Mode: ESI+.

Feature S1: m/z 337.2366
	319.226;100 [C20H31O3+]
	273.184;48 [C18H25O2+]
	217.142;28 [C11H21O4+]
	291.195;20 [C18H27O3+]
	81.070;20 [C6H9+]
	125.096;20 [C8H13O+]
	119.085;11 [C9H11+]
	147.080;10 [C10H11O+]
	97.101;10 [C7H13+]
	145.101;9 [C11H13+]
	107.086;9 [C8H11+]
	135.080;8 [C9H11O+]
	219.137;8 [C14H19O2+]
	337.236;7 [C20H33O4+ precursor]
	67.055;7 [C5H7+]
	57.034;7 [C3H5O+]
	93.070;7 [C7H9+]
	153.090;6 [C9H13O2+]
	255.174;6 [C18H23O+]
	123.081;6 [C8H11O+]
	131.085;6 [C10H11+]
	79.055;6 [C6H7+]
	109.065;5 [C7H9O+]
	105.070;5 [C8H9+]
	163.111;5 [C11H15O+]
	159.117;4 [C12H15+]
	55.055;4 [C4H7+]
	95.086;4
	83.086;4
	149.096;4
	235.168;4
	161.096;3
	251.163;3
	189.112;3
	109.101;3
	121.101;3
Annotation: Composition C20H33O4+; not identified further. (p = 1.00). RT = 14.4 min

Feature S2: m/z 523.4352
	487.413;100 [C32H55O3+]
	235.205;89 [C16H27O+]
	505.424;82 [C32H57O4+]
	253.215;59 [C16H29O2+]
	217.195;52 [C16H25+]
	95.086;46 [C7H11+]
	135.117;44 [C10H15+]
	81.070;39 [C6H9+]
	121.101;39 [C9H13+]
	97.101;32 [C7H13+]
	83.086;29 [C6H11+]
	109.101;27 [C8H13+]
	69.070;26 [C5H9+]
	469.403;21 [C32H53O2+]
	123.117;18 [C9H15+]
	111.117;17 [C8H15+]
	67.055;16 [C5H7+]
	271.226;15 [C16H31O3+]
	107.086;12 [C8H11+]
	147.117;12 [C11H15+]
	133.101;12 [C10H13+]
	93.070;11 [C7H9+]
	161.132;11 [C12H17+]
	523.439;11 [C32H59O5+ precursor]
	149.132;9 [C11H17+]
	139.111;9 [C9H15O+]
	151.111;9 [C10H15O+]
	175.148;9 [C13H19+]
	137.132;9 [C10H17+]
	119.085;9 [C9H11+]
	125.132;9 [C9H17+]
	99.080;7 [C6H11O+]
	151.148;7 [C11H19+]
	55.055;7 [C4H7+]
	57.070;7 [C4H9+]
	179.142;6 [C12H19O+]
Annotation: Composition C32H59O5+; not identified further. (p = 0.93). RT = 15.7 min

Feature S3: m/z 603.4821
	549.450;100 [C34H61O5+]
	279.231;65 [C18H31O2+]
	531.439;35 [C34H59O4+]
	297.242;30 [C18H33O3+]
	261.221;22 [C18H29O+]
	95.086;22 [C7H11+]
	81.070;21 [C6H9+]
	567.459;19 [C34H63O6+]
	513.430;17 [C34H57O3+]
	135.117;16 [C10H15+]
	585.474;15
	109.101;13 [C8H13+]
	121.101;12 [C9H13+]
	123.117;12 [C9H15+]
	235.205;11 [C16H27O+]
	67.055;10 [C5H7+]
	603.479;9 [C34H67O8+ precursor]
	253.216;9 [C16H29O2+]
	149.132;7 [C11H17+]
	147.117;7 [C11H15+]
	243.210;6 [C18H27+]
	137.132;6 [C10H17+]
	217.194;6 [C16H25+]
	161.132;5 [C12H17+]
	69.070;5 [C5H9+]
	107.085;5 [C8H11+]
	133.101;5 [C10H13+]
	93.070;4 [C7H9+]
	495.421;4
	151.148;4
	165.127;4
	315.254;4
	83.086;4
	187.148;3
	97.101;3
	111.117;3
Annotation: Likely formula C34H66O8 ([M+H]+, ion C34H67O8+). (p = 0.93). RT = 14.9 min

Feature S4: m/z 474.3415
	439.304;100 [C25H43O6+]
	269.210;96 [C16H29O3+]
	251.200;56 [C16H27O2+]
	189.112;46 [C9H17O4+]
	125.096;27 [C8H13O+]
	421.292;25
	457.315;12 [C25H45O7+]
	403.284;12 [C25H39O4+]
	233.190;9 [C16H25O+]
	95.086;9 [C7H11+]
	97.101;9 [C7H13+]
	109.101;8 [C8H13+]
	153.090;8 [C9H13O2+]
	215.178;5 [C16H23+]
	456.354;5
	171.101;5 [C9H15O3+]
	83.086;5 [C6H11+]
	135.080;4
Annotation: Composition C25H48NO7+; not identified further. (p = 0.98). RT = 14.4 min

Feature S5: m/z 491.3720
	455.351;100 [C30H47O3+]
	473.363;40 [C30H49O4+]
	491.369;28 [C30H51O5+ precursor]
	233.189;24 [C16H25O+]
	437.341;21 [C30H45O2+]
	127.075;13 [C7H11O2+]
	217.158;12 [C15H21O+]
	175.148;9 [C13H19+]
	201.163;8 [C15H21+]
	235.168;7 [C15H23O2+]
	147.116;7 [C11H15+]
	199.148;6 [C15H19+]
	303.231;6 [C20H31O2+]
	133.101;6 [C10H13+]
	137.131;5
	419.330;5 [C30H43O+]
	413.340;5 [C28H45O2+]
	95.086;5 [C7H11+]
	137.096;5 [C9H13O+]
	96.996;5
	121.101;4 [C9H13+]
	450.490;4
	50.978;4
	189.162;4
	139.111;4
	163.148;3
Annotation: Composition C30H51O5+; not identified further. (p = 1.00). RT = 14.7 min

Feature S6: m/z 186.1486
	81.070;100 [C6H9+]
	123.117;65 [C9H15+]
	85.065;64 [C5H9O+]
	133.101;56 [C10H13+]
	67.055;53 [C5H7+]
	151.111;42 [C10H15O+]
	169.122;40 [C10H17O2+]
	71.050;34 [C4H7O+]
	186.149;29 [C10H20NO2+ precursor]
	109.101;21 [C8H13+]
	91.054;13 [C7H7+]
	107.086;10 [C8H11+]
	83.086;6 [C6H11+]
	55.055;4
	93.070;4
	97.101;4
	105.070;3
	168.138;3
	127.075;3
Annotation: Composition C10H20NO2+; not identified further. (p = 1.00). RT = 15.0 min

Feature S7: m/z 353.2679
	353.267;100 [C21H37O4+ precursor]
	261.220;96 [C18H29O+]
	243.210;23 [C18H27+]
	95.086;20 [C7H11+]
	81.070;16 [C6H9+]
	135.116;15 [C10H15+]
	109.101;15 [C8H13+]
	121.101;14 [C9H13+]
	123.117;14 [C9H15+]
	67.055;12 [C5H7+]
	149.132;11 [C11H17+]
	173.132;11 [C13H17+]
	163.147;10 [C12H19+]
	335.258;10 [C21H35O3+]
	107.085;7 [C8H11+]
	93.070;7 [C7H9+]
	159.117;7 [C12H15+]
	161.132;6 [C12H17+]
	147.116;6 [C11H15+]
	137.132;5 [C10H17+]
	187.147;5 [C14H19+]
	133.101;5 [C10H13+]
	145.100;5 [C11H13+]
	131.085;5 [C10H11+]
	233.226;4 [C17H29+]
	177.163;4 [C13H21+]
	175.148;3
	279.231;3
Annotation: Composition C21H37O4+; not identified further. Likely class: Fatty Acyls. (p = 1.00). RT = 15.1 min

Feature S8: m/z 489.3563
	489.358;100 [C30H49O5+ precursor]
	471.345;77 [C30H47O4+]
	299.236;46 [C21H31O+]
	453.335;34 [C30H45O3+]
	281.226;34 [C21H29+]
	157.101;25 [C12H13+]
	435.322;13
	95.086;9 [C7H11+]
	107.086;9 [C8H11+]
	233.153;9 [C15H21O2+]
	109.101;7 [C8H13+]
	409.346;6 [C29H45O+]
	263.200;5 [C17H27O2+]
	121.101;5 [C9H13+]
	133.101;4 [C10H13+]
	135.116;4 [C10H15+]
	123.117;4 [C9H15+]
	205.157;4 [C14H21O+]
	93.070;4 [C7H9+]
	233.191;3 [C16H25O+]
	217.159;3 [C15H21O+]
	159.116;3 [C12H15+]
	201.164;3
	147.116;3
	105.070;3
	175.148;3
	209.154;3
	177.163;3
	139.111;3
	191.143;2
	163.147;2
	189.164;2
Annotation: Composition C30H49O5+; not identified further. (p = 1.00). RT = 14.5 min

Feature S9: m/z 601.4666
	547.434;100 [C34H59O5+]
	277.215;71 [C18H29O2+]
	295.225;43
	565.449;36
	135.116;36 [C10H15+]
	529.425;34 [C34H57O4+]
	121.101;30 [C9H13+]
	81.070;27 [C6H9+]
	95.086;26 [C7H11+]
	583.455;26 [C34H63O7+]
	313.237;25 [C18H33O4+]
	511.410;24
	259.205;21 [C18H27O+]
	109.101;18 [C8H13+]
	161.132;14 [C12H17+]
	93.070;14 [C7H9+]
	99.081;12 [C6H11O+]
	149.133;11 [C11H17+]
	71.050;10 [C4H7O+]
	67.055;10 [C5H7+]
	147.117;10 [C11H15+]
	217.194;10 [C16H25+]
	107.085;9 [C8H11+]
	145.101;9 [C11H13+]
	97.101;9 [C7H13+]
	139.111;8 [C9H15O+]
	83.086;8 [C6H11+]
	203.127;8 [C10H19O4+]
	159.116;7 [C12H15+]
	119.085;7 [C9H11+]
	123.117;7 [C9H15+]
	133.101;7 [C10H13+]
	372.041;7
	69.070;7 [C5H9+]
	242.222;6
	195.140;6
Annotation: Composition C34H65O8+; not identified further. (p = 0.98). RT = 14.6 min

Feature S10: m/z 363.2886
	363.289;100 [C23H39O3+ precursor]
	175.148;89 [C13H19+]
	127.112;74 [C8H15O+]
	155.106;59 [C9H15O2+]
	121.101;45 [C9H13+]
	327.267;42 [C23H35O+]
	345.277;32 [C23H37O2+]
	277.215;31 [C18H29O2+]
	183.138;26 [C11H19O2+]
	135.117;21 [C10H15+]
	71.050;21 [C4H7O+]
	119.085;21 [C9H11+]
	139.112;19 [C9H15O+]
	241.194;17
	259.204;17
	95.086;17 [C7H11+]
	193.158;17 [C13H21O+]
	151.111;15 [C10H15O+]
	133.101;14 [C10H13+]
	93.070;13 [C7H9+]
	81.070;12 [C6H9+]
	147.116;12 [C11H15+]
	109.101;12 [C8H13+]
	159.116;10 [C12H15+]
	68.086;10
	201.163;10 [C15H21+]
	237.184;10 [C15H25O2+]
	309.256;9 [C23H33+]
	173.132;9 [C13H17+]
	107.086;9 [C8H11+]
	105.070;8 [C8H9+]
	199.148;8 [C15H19+]
	99.080;8 [C6H11O+]
	125.096;7 [C8H13O+]
	145.100;7 [C11H13+]
	149.132;7 [C11H17+]
Annotation: Ion formula probably C23H39O3+. (p = 0.86). RT = 14.8 min

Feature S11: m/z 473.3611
	93.070;100 [C7H9+]
	473.365;86 [C30H49O4+ precursor]
	265.179;73 [C16H25O3+]
	455.351;44 [C30H47O3+]
	177.163;24 [C13H21+]
	413.342;20
	301.251;19 [C21H33O+]
	283.240;19
	247.169;19 [C16H23O2+]
	95.086;16 [C7H11+]
	121.101;15 [C9H13+]
	437.343;15
	109.101;12 [C8H13+]
	187.148;12 [C14H19+]
	107.085;12 [C8H11+]
	189.163;11 [C14H21+]
	135.117;11 [C10H15+]
	137.096;10 [C9H13O+]
	223.169;9 [C14H23O2+]
	147.117;9 [C11H15+]
	181.122;9 [C11H17O2+]
	119.085;9 [C9H11+]
	175.148;8 [C13H19+]
	203.179;8 [C15H23+]
	207.174;8 [C14H23O+]
	173.132;8 [C13H17+]
	81.070;8 [C6H9+]
	229.159;8 [C16H21O+]
	191.178;8 [C14H23+]
	163.148;7 [C12H19+]
	127.075;7 [C7H11O2+]
	179.178;7 [C13H23+]
	219.174;7 [C15H23O+]
	205.158;7 [C14H21O+]
	249.184;7 [C16H25O2+]
	233.191;6 [C16H25O+]
Annotation: Composition C30H49O4+; not identified further. (p = 0.99). RT = 15.8 min

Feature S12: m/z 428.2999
	410.288;100 [C23H40NO5+]
	130.050;55 [C5H8NO3+]
	428.299;51 [C23H42NO6+ precursor]
	392.278;43 [C23H38NO4+]
	263.236;34 [C18H31O+]
	156.065;26 [C7H10NO3+]
	245.226;21 [C18H29+]
	84.045;17 [C4H6NO+]
	133.101;11 [C10H13+]
	374.268;10 [C23H36NO3+]
	81.070;10 [C6H9+]
	126.055;10 [C6H8NO2+]
	172.060;9 [C7H10NO4+]
	119.086;8 [C9H11+]
	121.101;8 [C9H13+]
	93.070;8 [C7H9+]
	107.086;8 [C8H11+]
	95.086;7 [C7H11+]
	147.116;7 [C11H15+]
	346.274;7 [C22H36NO2+]
	69.070;7 [C5H9+]
	57.070;6 [C4H9+]
	67.055;6 [C5H7+]
	142.050;6 [C6H8NO3+]
	135.116;5 [C10H15+]
	123.117;5 [C9H15+]
	233.225;5 [C17H29+]
	161.132;5 [C12H17+]
	109.102;5 [C8H13+]
	365.231;5 [C21H33O5+]
	96.995;5
	71.086;5 [C5H11+]
	270.056;4
	137.133;4
	83.086;4
	105.070;4
Annotation: Composition C23H42NO6+; not identified further. (p = 0.99). RT = 15.3 min

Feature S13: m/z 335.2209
	289.179;100 [C18H25O3+]
	217.143;98 [C11H21O4+]
	125.096;52 [C8H13O+]
	335.220;52 [C20H31O4+ precursor]
	317.210;42 [C20H29O3+]
	97.101;29 [C7H13+]
	271.168;24 [C18H23O2+]
	135.080;21 [C9H11O+]
	153.090;20 [C9H13O2+]
	107.085;18 [C8H11+]
	111.044;14 [C6H7O2+]
	233.153;12 [C15H21O2+]
	159.080;10 [C11H11O+]
	83.086;9 [C6H11+]
	171.138;7 [C10H19O2+]
	195.123;7
	95.086;6 [C7H11+]
	89.060;6
	57.034;5 [C3H5O+]
	199.133;5 [C11H19O3+]
	81.070;5 [C6H9+]
	93.070;5 [C7H9+]
	253.158;5 [C18H21O+]
	67.054;5 [C5H7+]
	55.055;5 [C4H7+]
	137.096;5 [C9H13O+]
	83.049;4 [C5H7O+]
	171.101;4 [C9H15O3+]
	69.034;4 [C4H5O+]
	243.172;4
	109.101;4
	261.184;4
	173.096;3
	215.142;3
	119.085;3
Annotation: Composition C20H31O4+; not identified further. (p = 0.99). RT = 15.7 min

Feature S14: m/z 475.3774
	457.366;100 [C30H49O3+]
	439.356;74 [C30H47O2+]
	475.379;65 [C30H51O4+ precursor]
	233.189;36 [C16H25O+]
	201.163;24 [C15H21+]
	149.132;23 [C11H17+]
	301.251;15 [C21H33O+]
	421.345;11 [C30H45O+]
	139.111;11 [C9H15O+]
	109.101;10 [C8H13+]
	177.164;9 [C13H21+]
	95.086;7 [C7H11+]
	121.101;7 [C9H13+]
	219.175;6
	97.065;6 [C6H9O+]
	133.101;6 [C10H13+]
	107.086;5 [C8H11+]
	137.133;4 [C10H17+]
	111.117;4 [C8H15+]
	123.117;4 [C9H15+]
	189.164;4
	135.117;4
	69.070;4
	207.174;4
	243.175;4
	205.159;4
Annotation: Composition C30H51O4+; not identified further. (p = 1.00). RT = 15.0 min

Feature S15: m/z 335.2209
	289.179;100 [C18H25O3+]
	271.168;32 [C18H23O2+]
	159.080;31 [C11H11O+]
	335.220;27 [C20H31O4+ precursor]
	217.143;24 [C11H21O4+]
	125.096;21 [C8H13O+]
	233.153;18 [C15H21O2+]
	135.080;16 [C9H11O+]
	97.101;15 [C7H13+]
	57.034;15 [C3H5O+]
	153.091;12 [C9H13O2+]
	67.055;11 [C5H7+]
	107.086;11 [C8H11+]
	137.096;8 [C9H13O+]
	253.158;8 [C18H21O+]
	109.101;7 [C8H13+]
	215.143;7 [C15H19O+]
	79.054;6 [C6H7+]
	93.070;5 [C7H9+]
	163.075;5 [C10H11O2+]
	81.070;5 [C6H9+]
	55.055;4
	185.096;4
	119.086;4
	83.086;3
	171.101;3
Annotation: Composition C20H31O4+; not identified further. (p = 0.99). RT = 15.1 min

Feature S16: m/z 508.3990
	473.361;100 [C30H49O4+]
	93.070;73 [C7H9+]
	265.179;60 [C16H25O3+]
	455.351;35 [C30H47O3+]
	283.241;30
	301.252;25 [C21H33O+]
	177.163;18 [C13H21+]
	413.338;13
	107.086;13 [C8H11+]
	247.168;13 [C16H23O2+]
	215.179;11 [C16H23+]
	95.086;10 [C7H11+]
	223.169;10 [C14H23O2+]
	329.268;10 [C19H37O4+]
	187.148;9 [C14H19+]
	508.395;8 [C30H54NO5+ precursor]
	121.101;8 [C9H13+]
	109.101;7 [C8H13+]
	229.158;6 [C16H21O+]
	237.221;6 [C16H29O+]
	149.132;5 [C11H17+]
	96.996;5
	205.158;5 [C14H21O+]
	133.101;5 [C10H13+]
	191.178;5
	161.132;5 [C12H17+]
	181.123;5 [C11H17O2+]
	437.340;5 [C30H45O2+]
	179.179;4 [C13H23+]
	81.070;4 [C6H9+]
	163.147;4 [C12H19+]
	79.054;4
	123.116;4
	233.189;4
	127.075;4
	271.244;4
Annotation: Composition C30H54NO5+; not identified further. (p = 0.95). RT = 15.5 min

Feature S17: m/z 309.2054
	291.194;100 [C18H27O3+]
	171.101;12
	165.090;10
	179.106;8
	245.189;8 [C17H25O+]
	263.200;6 [C17H27O2+]
	67.055;6
	107.085;6 [C8H11+]
	125.096;5 [C8H13O+]
	309.206;5 [C18H29O4+ precursor]
	135.080;5 [C9H11O+]
	153.091;5
	109.101;5 [C8H13+]
	273.184;4 [C18H25O2+]
	93.070;4 [C7H9+]
	177.126;3 [C12H17O+]
	151.112;3 [C10H15O+]
Annotation: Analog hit: FA 18:3;O2 | [M+H]+ | delta -2.0157 | -H2. Likely C18H28O4, observed as [M+H]+. Treat the relationship as a lead only. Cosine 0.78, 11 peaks. RT = 15.0 min

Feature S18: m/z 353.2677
	261.220;100 [C18H29O+]
	353.268;49 [C21H37O4+ precursor]
	243.210;33 [C18H27+]
	95.086;23 [C7H11+]
	149.133;16 [C11H17+]
	81.070;15 [C6H9+]
	121.101;14 [C9H13+]
	135.116;13 [C10H15+]
	109.101;12 [C8H13+]
	163.148;12 [C12H19+]
	335.259;11 [C21H35O3+]
	123.116;11 [C9H15+]
	67.055;10 [C5H7+]
	107.085;9 [C8H11+]
	173.132;9 [C13H17+]
	93.070;8 [C7H9+]
	187.147;8 [C14H19+]
	159.116;8 [C12H15+]
	137.132;7 [C10H17+]
	233.226;7 [C17H29+]
	147.116;6 [C11H15+]
	145.101;6 [C11H13+]
	177.164;5 [C13H21+]
	151.148;5 [C11H19+]
	131.085;5 [C10H11+]
	97.001;5
	133.101;4 [C10H13+]
	161.132;4 [C12H17+]
	79.055;4
	263.236;4
	83.086;4
	105.070;3
	91.054;3
Annotation: Likely formula C21H36O4 ([M+H]+, ion C21H37O4+). (p = 0.98). RT = 14.3 min

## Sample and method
Organism or sample type: Solanum cladotrichum
MS platform: Q Exactive Plus
Preparation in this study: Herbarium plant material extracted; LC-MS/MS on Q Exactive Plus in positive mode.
Method: positive mode, Q Exactive Plus
Material: herbarium plant specimen
Study: RFA Herbarium Solanum samples 2018
Accession: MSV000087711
